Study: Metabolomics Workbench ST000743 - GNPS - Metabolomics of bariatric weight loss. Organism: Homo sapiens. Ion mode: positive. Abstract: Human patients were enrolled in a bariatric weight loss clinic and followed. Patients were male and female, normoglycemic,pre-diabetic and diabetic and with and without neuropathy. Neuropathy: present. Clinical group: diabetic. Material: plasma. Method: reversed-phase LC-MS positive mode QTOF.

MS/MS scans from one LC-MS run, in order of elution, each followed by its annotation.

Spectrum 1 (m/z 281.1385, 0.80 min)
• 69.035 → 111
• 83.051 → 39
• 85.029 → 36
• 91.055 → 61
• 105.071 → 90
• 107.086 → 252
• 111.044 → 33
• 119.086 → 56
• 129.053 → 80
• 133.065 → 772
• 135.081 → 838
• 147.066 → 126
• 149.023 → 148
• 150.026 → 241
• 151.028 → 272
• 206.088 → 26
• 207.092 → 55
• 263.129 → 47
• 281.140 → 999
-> Ion formula C15H21O5+; adduct and structure open. Confidence 0.99.
Annotated peaks: 281.140 = C15H21O5+ precursor; 263.129 = C15H19O4+ (H2O lost); 149.023 = C8H5O3+; 147.066 = C6H11O4+; 135.081 = C9H11O+; 133.065 = C9H9O+; 119.086 = C9H11+; 107.086 = C8H11+; 105.071 = C8H9+; 85.029 = C4H5O2+

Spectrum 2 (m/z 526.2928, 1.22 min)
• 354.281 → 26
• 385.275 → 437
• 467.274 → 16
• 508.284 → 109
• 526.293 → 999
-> LPE 22:6, C27H44NO7P, [M+H]+; lysophosphatidylethanolamine by its class-specific fragments.
Annotated peaks: 526.293 = C27H45NO7P+ precursor; 508.284 = C27H43NO6P+ (H2O lost); 385.275 = C25H37O3+; 354.281 = C24H36NO+

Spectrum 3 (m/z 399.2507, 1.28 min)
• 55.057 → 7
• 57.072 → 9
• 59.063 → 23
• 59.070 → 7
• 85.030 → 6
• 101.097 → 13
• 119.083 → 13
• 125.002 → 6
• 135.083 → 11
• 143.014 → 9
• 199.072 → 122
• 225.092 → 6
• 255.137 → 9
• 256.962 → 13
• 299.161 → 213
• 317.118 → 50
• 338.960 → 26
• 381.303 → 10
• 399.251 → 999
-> C18H39O7P, seen as [M+H]+; assigned to Tri(butoxyethyl)phosphate, CCCCOCCOP(=O)(OCCOCCCC)OCCOCCCC. Likely class: Organic phosphoric acids and derivatives. Confidence 0.92.
Annotated peaks: 399.251 = C18H40O7P+ precursor; 299.161 = C12H28O6P+ from *OP(=O)(OCCOCCCC)OCCOCCCC; 255.137 = C10H24O5P+; 199.072 = C6H16O5P+; 101.097 = C6H13O+ from *CCOCCCC
Chance of each structure for C18H39O7P [M+H]+: Tri(butoxyethyl)phosphate, CCCCOCCOP(=O)(OCCOCCCC)OCCOCCCC (0.92); other (0.08)

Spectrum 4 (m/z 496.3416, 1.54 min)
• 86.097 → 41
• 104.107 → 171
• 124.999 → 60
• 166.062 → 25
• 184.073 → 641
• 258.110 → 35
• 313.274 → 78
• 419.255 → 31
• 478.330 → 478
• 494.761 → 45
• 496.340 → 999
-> Fragments are those of a lysophosphatidylcholine. Mass fits LPC 16:0, C24H50NO7P, as [M+H]+.
Annotated peaks: 496.340 = C24H51NO7P+ precursor; 478.330 = C24H49NO6P+ (H2O lost); 419.255 = C21H40O6P+ (C3H11NO lost); 313.274 = C19H37O3+; 258.110 = C8H21NO6P+; 184.073 = C5H15NO4P+; 124.999 = C2H6O4P+; 104.107 = C5H14NO+

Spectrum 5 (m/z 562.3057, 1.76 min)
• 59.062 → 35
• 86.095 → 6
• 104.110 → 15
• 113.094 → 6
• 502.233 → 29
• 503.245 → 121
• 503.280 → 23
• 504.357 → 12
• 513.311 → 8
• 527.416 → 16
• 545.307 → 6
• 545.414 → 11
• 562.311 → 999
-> No annotation.

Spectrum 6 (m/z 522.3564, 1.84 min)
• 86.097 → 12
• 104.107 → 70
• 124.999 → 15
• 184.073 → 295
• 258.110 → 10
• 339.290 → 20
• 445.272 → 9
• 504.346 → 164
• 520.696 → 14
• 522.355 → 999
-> Fragments are those of a lysophosphatidylcholine. Mass fits LPC 18:1, C26H52NO7P, as [M+H]+.
Annotated peaks: 522.355 = C26H53NO7P+ precursor; 504.346 = C26H51NO6P+ (H2O lost); 339.290 = C21H39O3+; 184.073 = C5H15NO4P+; 124.999 = C2H6O4P+; 104.107 = C5H14NO+

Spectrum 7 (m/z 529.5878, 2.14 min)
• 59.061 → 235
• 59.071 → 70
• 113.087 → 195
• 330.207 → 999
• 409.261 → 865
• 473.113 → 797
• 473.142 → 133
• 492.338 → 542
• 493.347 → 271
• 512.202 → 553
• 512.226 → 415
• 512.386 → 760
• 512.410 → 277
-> No confident match or formula.

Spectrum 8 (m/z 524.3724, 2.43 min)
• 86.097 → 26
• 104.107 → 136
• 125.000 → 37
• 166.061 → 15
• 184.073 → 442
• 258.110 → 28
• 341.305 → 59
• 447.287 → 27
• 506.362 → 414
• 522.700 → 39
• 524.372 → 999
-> Fragments are those of a lysophosphatidylcholine. Mass fits LPC 18:0, C26H54NO7P, as [M+H]+. The spectrum gives chain length, not branching or attachment site.
Annotated peaks: 524.372 = C26H55NO7P+ precursor; 506.362 = C26H53NO6P+ (H2O lost); 447.287 = C23H44O6P+ (C3H11NO lost); 341.305 = C21H41O3+; 258.110 = C8H21NO6P+; 184.073 = C5H15NO4P+; 125.000 = C2H6O4P+; 104.107 = C5H14NO+; 86.097 = C5H12N+

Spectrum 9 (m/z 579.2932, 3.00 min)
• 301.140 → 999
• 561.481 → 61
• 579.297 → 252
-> Ion formula C32H44NaO8+; adduct and structure open. Confidence 0.96.
Annotated peaks: 579.297 = C32H44NaO8+ precursor; 301.140 = C16H22NaO4+

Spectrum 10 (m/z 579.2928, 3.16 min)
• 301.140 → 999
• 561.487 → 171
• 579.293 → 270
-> Ion formula C32H44NaO8+; adduct and structure open. Confidence 0.96.
Annotated peaks: 579.293 = C32H44NaO8+ precursor; 301.140 = C16H22NaO4+

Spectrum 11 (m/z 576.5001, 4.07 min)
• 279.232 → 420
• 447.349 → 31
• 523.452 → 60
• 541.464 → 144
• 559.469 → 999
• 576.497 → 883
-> Likely formula C36H62O4 ([M+NH4]+, ion C36H66NO4+). Likely class: Fatty Acyls. Confidence 0.98.
Annotated peaks: 576.497 = C36H66NO4+ precursor; 559.469 = C36H63O4+ (NH3 lost); 541.464 = C36H61O3+ (H2O + NH3 lost); 523.452 = C36H59O2+ (2 H2O + NH3 lost); 279.232 = C18H31O2+

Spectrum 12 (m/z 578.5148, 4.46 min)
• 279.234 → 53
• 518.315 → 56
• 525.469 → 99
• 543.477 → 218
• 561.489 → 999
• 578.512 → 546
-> Likely formula C36H64O4 ([M+NH4]+, ion C36H68NO4+). Likely class: Fatty Acyls. Confidence 0.85.
Annotated peaks: 578.512 = C36H68NO4+ precursor; 561.489 = C36H65O4+ (NH3 lost); 543.477 = C36H63O3+ (H2O + NH3 lost); 525.469 = C36H61O2+ (2 H2O + NH3 lost)
Chance of each structure for C36H64O4 [M+NH4]+: CCCCCCC1C=CC(CCCCCCCC(=O)O)C(C=CCCCCCCCC(=O)O)C1CCCCCC (0.30); CCCCCC=CCC1C(CCCCCC)C=CC(CCCCCCCC(=O)O)C1CCCCCCCC(=O)O (0.13); CCCCCC1C=CC(CCCCCCCCC(=O)O)C(C=CCCCCCCCCC(=O)O)C1CCCCC (0.09); other (0.48)

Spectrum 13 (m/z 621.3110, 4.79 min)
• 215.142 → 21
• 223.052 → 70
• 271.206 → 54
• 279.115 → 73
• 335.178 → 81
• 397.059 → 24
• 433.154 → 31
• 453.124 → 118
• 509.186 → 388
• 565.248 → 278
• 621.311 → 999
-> Likely formula C33H50O7P2 ([M+H]+, ion C33H51O7P2+). Likely class: Benzene and substituted derivatives. Confidence 0.94.
Annotated peaks: 621.311 = C33H51O7P2+ precursor; 565.248 = C29H43O7P2+ (C4H8 lost); 509.186 = C25H35O7P2+; 453.124 = C21H27O7P2+; 433.154 = C19H31O7P2+; 397.059 = C17H19O7P2+; 279.115 = C15H20O3P+; 271.206 = C19H27O+; 223.052 = C11H12O3P+; 215.142 = C15H19O+
Chance of each structure for C33H50O7P2 [M+H]+: CC(C)(C)c1ccc(OP2OCC3(CO2)COP(=O)(Oc2ccc(C(C)(C)C)cc2C(C)(C)C)OC3)c(C(C)(C)C)c1 (0.30); CC(C)(C)c1ccc(OP2(=O)OCC3(CO2)COP(=O)(c2ccc(C(C)(C)C)cc2C(C)(C)C)OC3)c(C(C)(C)C)c1 (in silico) (0.04); other (0.66)

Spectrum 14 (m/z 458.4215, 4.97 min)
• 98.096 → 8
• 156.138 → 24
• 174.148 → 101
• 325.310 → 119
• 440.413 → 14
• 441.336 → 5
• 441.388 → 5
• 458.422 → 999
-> Likely formula C27H55NO4 ([M+H]+, ion C27H56NO4+). Likely class: Fatty Acyls. Confidence 0.94.
Annotated peaks: 458.422 = C27H56NO4+ precursor; 325.310 = C21H41O2+; 174.148 = C9H20NO2+; 156.138 = C9H18NO+; 98.096 = C6H12N+
Chance of each structure for C27H55NO4 [M+H]+: CCCCCCCCCCCCCCCCCC(=O)OC(C)CN(CC(C)O)CC(C)O (in silico) (0.10); other (0.90)

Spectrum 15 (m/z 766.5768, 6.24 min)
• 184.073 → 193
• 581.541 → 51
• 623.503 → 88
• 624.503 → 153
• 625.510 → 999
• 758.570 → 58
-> Ion formula C44H81NO7P+; adduct and structure open. Likely class: Glycerophospholipids. Confidence 0.99.
Annotated peaks: 184.073 = C5H15NO4P+

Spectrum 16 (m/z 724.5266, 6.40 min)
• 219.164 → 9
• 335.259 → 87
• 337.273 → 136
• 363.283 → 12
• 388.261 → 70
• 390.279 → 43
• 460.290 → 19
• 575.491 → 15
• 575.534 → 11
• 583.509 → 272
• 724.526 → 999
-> Likely formula C41H74NO7P ([M+H]+, ion C41H75NO7P+). Likely class: Glycerophospholipids. Confidence 0.99.
Annotated peaks: 724.526 = C41H75NO7P+ precursor; 583.509 = C39H67O3+; 388.261 = C20H39NO4P+; 337.273 = C21H37O3+; 335.259 = C21H35O3+

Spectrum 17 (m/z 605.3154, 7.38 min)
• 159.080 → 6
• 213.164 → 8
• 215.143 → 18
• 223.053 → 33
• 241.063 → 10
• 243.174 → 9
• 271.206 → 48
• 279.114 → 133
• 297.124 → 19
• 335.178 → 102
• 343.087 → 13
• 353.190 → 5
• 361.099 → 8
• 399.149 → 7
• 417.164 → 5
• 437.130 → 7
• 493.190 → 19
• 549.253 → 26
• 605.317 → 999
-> [M+H]+ of Bis (2,4-di-tert-butylphenyl) pentaerythritol diphosphite (C33H50O6P2); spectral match. CC(C)(C)c1ccc(OP2OCC3(CO2)COP(Oc2ccc(C(C)(C)C)cc2C(C)(C)C)OC3)c(C(C)(C)C)c1.
Annotated peaks: 605.317 = C33H51O6P2+ precursor; 335.178 = C19H28O3P+; 279.114 = C15H20O3P+; 271.206 = C19H27O+; 243.174 = C17H23O+; 215.143 = C15H19O+; 213.164 = C16H21+; 159.080 = C11H11O+

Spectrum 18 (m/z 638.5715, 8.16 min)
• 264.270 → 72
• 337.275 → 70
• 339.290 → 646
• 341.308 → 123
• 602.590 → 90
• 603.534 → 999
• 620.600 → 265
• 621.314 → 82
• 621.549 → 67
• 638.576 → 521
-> diacylglycerol; DG 18:1_18:1; C39H72O5; [M+NH4]+.
Annotated peaks: 638.576 = C39H76NO5+ precursor; 621.549 = C39H73O5+ (NH3 lost); 603.534 = C39H71O4+ (H2O + NH3 lost); 341.308 = C24H39N+•; 339.290 = C21H39O3+; 337.275 = C21H37O3+
